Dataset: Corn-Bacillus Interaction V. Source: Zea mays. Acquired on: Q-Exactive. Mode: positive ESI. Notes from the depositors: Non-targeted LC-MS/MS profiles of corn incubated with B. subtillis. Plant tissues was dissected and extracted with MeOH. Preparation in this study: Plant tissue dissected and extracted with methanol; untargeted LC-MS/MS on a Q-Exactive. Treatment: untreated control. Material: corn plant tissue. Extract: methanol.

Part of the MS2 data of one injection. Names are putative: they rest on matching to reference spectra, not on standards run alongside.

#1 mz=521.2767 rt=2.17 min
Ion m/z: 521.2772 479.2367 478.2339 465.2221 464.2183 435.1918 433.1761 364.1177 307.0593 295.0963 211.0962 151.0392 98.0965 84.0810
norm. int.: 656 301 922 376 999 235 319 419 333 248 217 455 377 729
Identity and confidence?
Ion C29H37N4O5+, likely [M+H]+ of C29H36N4O5; structure open.

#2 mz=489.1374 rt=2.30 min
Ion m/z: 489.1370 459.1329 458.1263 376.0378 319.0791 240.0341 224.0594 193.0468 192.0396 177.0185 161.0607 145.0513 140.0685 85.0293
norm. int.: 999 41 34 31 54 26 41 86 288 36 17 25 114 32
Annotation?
Peaks explained: 319.0791 C14H16NaO7+, 193.0468 C8H10NaO4+, 177.0185 C9H5O4+, 85.0293 C4H5O2+. Ion C22H26NaO11+, likely [M+Na]+ of C22H26O11; structure open.

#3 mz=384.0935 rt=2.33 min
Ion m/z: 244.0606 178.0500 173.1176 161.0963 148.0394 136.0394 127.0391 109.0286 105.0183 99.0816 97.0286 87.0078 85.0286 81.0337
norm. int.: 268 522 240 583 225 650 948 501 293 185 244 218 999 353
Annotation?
Fragment formulas: 136.0394 C7H6NO2+, 127.0391 C6H7O3+, 85.0286 C4H5O2+. Ion C16H18NO10+, likely [M+H]+ of C16H17NO10; structure open.
Structure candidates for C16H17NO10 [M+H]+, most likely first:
O=C(O)CC(=O)OCC1OC(n2c(=O)oc3ccccc32)C(O)C(O)C1O (in silico) 0.15
something else 0.85

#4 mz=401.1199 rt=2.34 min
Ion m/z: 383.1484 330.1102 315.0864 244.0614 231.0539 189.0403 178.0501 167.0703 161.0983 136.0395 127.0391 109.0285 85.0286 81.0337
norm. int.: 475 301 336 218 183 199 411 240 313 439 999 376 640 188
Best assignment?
Ion C16H21N2O10+, likely [M+NH4]+ of C16H17NO10; structure open.

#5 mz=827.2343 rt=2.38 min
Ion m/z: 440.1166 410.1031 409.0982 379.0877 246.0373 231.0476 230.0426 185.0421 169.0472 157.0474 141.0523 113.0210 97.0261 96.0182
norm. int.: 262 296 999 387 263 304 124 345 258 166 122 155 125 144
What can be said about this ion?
Unassigned.

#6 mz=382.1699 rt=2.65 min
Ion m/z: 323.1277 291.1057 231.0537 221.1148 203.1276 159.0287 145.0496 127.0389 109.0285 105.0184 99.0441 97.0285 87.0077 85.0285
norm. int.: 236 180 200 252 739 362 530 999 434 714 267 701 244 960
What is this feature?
Peaks explained: 203.1276 C10H19O4+, 127.0389 C6H7O3+, 85.0285 C4H5O2+. Ion C15H28NO10+, likely [M+NH4]+ of C15H24O10; structure open.

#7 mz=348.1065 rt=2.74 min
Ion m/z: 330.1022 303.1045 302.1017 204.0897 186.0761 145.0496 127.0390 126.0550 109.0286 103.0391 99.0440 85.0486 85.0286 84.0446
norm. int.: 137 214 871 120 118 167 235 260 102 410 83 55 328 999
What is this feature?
Ion formula C17H18NO7+; adduct and structure open.

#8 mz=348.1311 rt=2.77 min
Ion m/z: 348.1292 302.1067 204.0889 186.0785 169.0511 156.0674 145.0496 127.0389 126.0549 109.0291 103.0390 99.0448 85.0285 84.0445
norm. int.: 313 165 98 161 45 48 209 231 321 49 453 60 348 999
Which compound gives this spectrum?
Ion formula C14H22NO9+; adduct and structure open. Class: Organooxygen compounds.

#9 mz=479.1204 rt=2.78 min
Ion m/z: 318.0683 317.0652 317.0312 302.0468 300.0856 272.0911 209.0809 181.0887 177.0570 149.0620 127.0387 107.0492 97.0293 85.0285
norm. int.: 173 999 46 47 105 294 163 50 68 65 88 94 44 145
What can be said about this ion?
Ion formula C22H23O12+; adduct and structure open.

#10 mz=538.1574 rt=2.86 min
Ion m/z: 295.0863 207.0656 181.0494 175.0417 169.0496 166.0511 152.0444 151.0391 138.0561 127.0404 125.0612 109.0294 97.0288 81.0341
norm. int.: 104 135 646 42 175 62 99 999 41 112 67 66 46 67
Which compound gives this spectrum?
Peaks explained: 207.0656 C11H11O4+, 181.0494 C9H9O4+, 169.0496 C8H9O4+, 151.0391 C8H7O3+. Ion formula C24H28NO13+; adduct and structure open.

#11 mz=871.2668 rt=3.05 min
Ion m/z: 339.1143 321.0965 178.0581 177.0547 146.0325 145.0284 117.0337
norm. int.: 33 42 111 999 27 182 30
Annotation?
Ion formula C42H47O20+; adduct and structure open.

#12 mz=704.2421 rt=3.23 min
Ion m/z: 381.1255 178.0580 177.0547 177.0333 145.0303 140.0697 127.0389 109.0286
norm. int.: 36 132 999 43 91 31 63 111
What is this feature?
Ion C30H42NO18+, likely [M+NH4]+ of C30H38O18; structure open.
Structure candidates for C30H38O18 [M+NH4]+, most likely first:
COc1cc(C=CC(=O)OCC2OC(COC(C)=O)(OC3OC(COC(C)=O)C(OC(C)=O)C(O)C3OC(C)=O)C(O)C2O)ccc1O 0.08
COc1cc(C=CC(=O)OC2C(O)C(CO)OC2(COC(C)=O)OC2OC(COC(C)=O)C(O)C(OC(C)=O)C2OC(C)=O)ccc1O 0.06
COc1cc(C=CC(=O)OC2C(O)C(CO)OC2(COC(C)=O)OC2OC(COC(C)=O)C(OC(C)=O)C(OC(C)=O)C2O)ccc1O (in silico) 0.04
something else 0.82

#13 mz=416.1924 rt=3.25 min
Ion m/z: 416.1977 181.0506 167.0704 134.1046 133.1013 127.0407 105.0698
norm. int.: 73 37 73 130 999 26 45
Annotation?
Ion C19H30NO9+, likely [M+NH4]+ of C19H26O9; structure open.
Structure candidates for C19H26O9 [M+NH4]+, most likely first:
CC(C)c1ccc(COC2OC(COC(=O)CC(=O)O)C(O)C(O)C2O)cc1 (in silico) 0.16
something else 0.84

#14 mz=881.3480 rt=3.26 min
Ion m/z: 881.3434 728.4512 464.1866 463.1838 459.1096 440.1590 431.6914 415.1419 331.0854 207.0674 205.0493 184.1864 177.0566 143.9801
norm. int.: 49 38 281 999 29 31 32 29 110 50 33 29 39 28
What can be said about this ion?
Unassigned.

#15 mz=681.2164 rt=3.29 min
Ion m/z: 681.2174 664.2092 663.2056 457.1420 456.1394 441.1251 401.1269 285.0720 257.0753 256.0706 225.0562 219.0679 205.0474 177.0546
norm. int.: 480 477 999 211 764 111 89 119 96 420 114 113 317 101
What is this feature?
Ion C33H38NaO14+, likely [M+Na]+ of C33H38O14; structure open.

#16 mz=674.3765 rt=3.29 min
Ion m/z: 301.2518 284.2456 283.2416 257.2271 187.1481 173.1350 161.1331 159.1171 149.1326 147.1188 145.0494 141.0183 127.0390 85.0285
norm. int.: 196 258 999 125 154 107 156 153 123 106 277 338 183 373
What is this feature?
Peaks explained: 283.2416 C21H31+, 85.0285 C4H5O2+. Ion C33H56NO13+, likely [M+NH4]+ of C33H52O13; structure open.

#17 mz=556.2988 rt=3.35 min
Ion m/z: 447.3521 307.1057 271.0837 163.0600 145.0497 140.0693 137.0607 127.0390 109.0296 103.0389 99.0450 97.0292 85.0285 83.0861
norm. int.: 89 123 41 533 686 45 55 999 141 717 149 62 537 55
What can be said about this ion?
Ion C24H46NO13+, likely [M+NH4]+ of C24H42O13; structure open.

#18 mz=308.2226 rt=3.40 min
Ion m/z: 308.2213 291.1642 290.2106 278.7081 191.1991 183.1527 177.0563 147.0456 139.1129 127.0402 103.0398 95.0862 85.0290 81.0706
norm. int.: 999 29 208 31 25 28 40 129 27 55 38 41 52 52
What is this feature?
Ion formula C18H30NO3+; adduct and structure open.
Structure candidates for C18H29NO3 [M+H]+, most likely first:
O=C(O)CC1(CN2CC3(CCCCC3)CC2=O)CCCCC1 0.11
CC1(C)CC2CC(C)(CN2C(=O)C2CCCC(C(=O)O)C2)C1 0.06
something else 0.83

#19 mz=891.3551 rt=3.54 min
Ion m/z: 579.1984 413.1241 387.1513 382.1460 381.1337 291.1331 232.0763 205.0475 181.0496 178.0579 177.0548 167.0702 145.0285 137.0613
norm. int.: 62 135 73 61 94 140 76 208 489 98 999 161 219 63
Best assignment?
No confident match or formula.

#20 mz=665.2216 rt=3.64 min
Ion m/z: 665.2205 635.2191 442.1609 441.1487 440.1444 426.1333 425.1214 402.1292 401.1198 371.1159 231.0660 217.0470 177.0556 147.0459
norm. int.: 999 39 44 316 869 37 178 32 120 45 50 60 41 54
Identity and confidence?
Ion C33H38NaO13+, likely [M+Na]+ of C33H38O13; structure open.
Structure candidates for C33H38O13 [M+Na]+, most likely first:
HDPP-syringaresinol, COc1cc(C(=O)C(CO)Oc2c(OC)cc(C3OCC4C(c5cc(OC)c(O)c(OC)c5)OCC34)cc2OC)cc(OC)c1O (in silico) 0.23
something else 0.77

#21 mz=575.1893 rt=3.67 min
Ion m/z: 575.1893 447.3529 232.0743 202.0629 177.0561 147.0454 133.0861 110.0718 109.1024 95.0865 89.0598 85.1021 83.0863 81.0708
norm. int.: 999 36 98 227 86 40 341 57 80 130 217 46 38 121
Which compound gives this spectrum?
Ion C30H32NaO10+, likely [M+Na]+ of C30H32O10; structure open. This ion alone may not settle the call.

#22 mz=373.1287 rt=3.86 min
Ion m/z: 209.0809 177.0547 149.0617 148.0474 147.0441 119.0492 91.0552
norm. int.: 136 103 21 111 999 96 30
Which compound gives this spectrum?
Main product ions: 209.0809 C11H13O4+, 177.0547 C10H9O3+, 147.0441 C9H7O2+. Ion C20H21O7+, likely [M+H]+ of C20H20O7; structure open.

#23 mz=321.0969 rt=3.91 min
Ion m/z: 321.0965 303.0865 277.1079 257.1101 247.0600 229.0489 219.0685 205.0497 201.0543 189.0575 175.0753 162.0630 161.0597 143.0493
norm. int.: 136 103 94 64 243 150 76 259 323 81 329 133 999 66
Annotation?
Fragment formulas: 175.0753 C11H11O2+, 161.0597 C10H9O2+. Ion formula C16H17O7+; adduct and structure open.

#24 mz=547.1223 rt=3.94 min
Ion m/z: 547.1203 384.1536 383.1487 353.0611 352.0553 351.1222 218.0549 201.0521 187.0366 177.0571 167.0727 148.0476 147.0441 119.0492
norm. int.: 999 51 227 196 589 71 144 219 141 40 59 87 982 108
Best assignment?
Peaks explained: 201.0521 C10H10NaO3+, 187.0366 C9H8NaO3+, 147.0441 C9H7O2+. Ion C27H24NaO11+, likely [M+Na]+ of C27H24O11; structure open.

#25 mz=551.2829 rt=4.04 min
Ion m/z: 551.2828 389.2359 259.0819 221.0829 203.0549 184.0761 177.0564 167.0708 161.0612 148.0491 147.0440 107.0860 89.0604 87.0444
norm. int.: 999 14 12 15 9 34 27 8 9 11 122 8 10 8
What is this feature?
Ion C27H44NaO10+, likely [M+Na]+ of C27H44O10; structure open. This ion alone may not settle the call.

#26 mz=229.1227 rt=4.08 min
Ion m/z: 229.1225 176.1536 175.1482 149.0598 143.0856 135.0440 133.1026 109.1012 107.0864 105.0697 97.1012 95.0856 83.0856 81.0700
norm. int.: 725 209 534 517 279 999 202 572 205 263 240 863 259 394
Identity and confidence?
Ion formula C15H17O2+; adduct and structure open.

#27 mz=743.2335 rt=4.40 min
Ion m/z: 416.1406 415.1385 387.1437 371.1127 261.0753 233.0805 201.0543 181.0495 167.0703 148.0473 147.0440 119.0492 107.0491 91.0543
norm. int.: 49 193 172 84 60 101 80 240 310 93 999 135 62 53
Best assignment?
No confident match or formula.

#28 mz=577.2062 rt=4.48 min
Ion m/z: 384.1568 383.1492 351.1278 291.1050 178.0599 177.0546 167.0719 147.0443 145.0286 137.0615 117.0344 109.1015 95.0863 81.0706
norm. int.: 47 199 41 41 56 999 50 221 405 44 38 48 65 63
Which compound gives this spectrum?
Peaks explained: 177.0546 C10H9O3+, 147.0443 C9H7O2+, 145.0286 C9H5O2+. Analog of 4-(acetyloxy)-2,3-bis[(4-hydroxy-3-methoxyphenyl)methyl]butyl (2E)-3-(4-hydroxy-3-methoxyphenyl)prop-2-enoate (COc1cc(C=CC(=O)OCC(Cc2ccc(O)c(OC)c2)C(COC(C)=O)Cc2ccc(O)c(OC)c2)ccc1O); mass difference -4.0313, -H4. That gives C32H32O10 ([M+H]+). The scaffold is a hypothesis.

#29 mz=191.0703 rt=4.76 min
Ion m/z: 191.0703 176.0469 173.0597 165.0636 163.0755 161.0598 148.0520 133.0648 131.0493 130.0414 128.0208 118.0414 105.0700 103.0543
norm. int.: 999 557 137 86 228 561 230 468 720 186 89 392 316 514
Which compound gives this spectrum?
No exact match. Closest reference: Hydrastinine, CN1CCc2cc3c(cc2C1O)OCO3 ([M+H-H2O]+ 190.0863), shifted by +0.9840 (+O -HN). That gives C11H11O3+. The scaffold is a hypothesis.

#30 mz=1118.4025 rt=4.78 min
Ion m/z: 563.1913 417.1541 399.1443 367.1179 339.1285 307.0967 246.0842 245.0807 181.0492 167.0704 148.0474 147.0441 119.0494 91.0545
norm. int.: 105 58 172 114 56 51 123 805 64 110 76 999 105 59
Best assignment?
No confident match or formula.

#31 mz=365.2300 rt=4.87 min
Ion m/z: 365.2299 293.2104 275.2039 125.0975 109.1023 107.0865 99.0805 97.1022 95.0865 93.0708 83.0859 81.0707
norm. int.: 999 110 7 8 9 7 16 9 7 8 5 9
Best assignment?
Ion C19H34NaO5+, likely [M+Na]+ of C19H34O5; structure open. This ion alone may not settle the call.

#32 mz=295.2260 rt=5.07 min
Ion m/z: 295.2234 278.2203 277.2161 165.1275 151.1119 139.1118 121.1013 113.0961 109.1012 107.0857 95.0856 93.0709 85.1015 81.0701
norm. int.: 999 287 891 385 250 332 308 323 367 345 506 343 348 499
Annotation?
[M+H]+ of C18H30O3. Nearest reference: FA 18:3;O; the fit is partial.

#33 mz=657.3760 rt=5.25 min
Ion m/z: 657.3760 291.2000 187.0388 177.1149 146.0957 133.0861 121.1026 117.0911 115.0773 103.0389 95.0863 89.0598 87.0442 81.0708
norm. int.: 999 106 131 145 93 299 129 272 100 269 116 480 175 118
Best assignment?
Ion C39H54NaO7+, likely [M+Na]+ of C39H54O7; structure open.
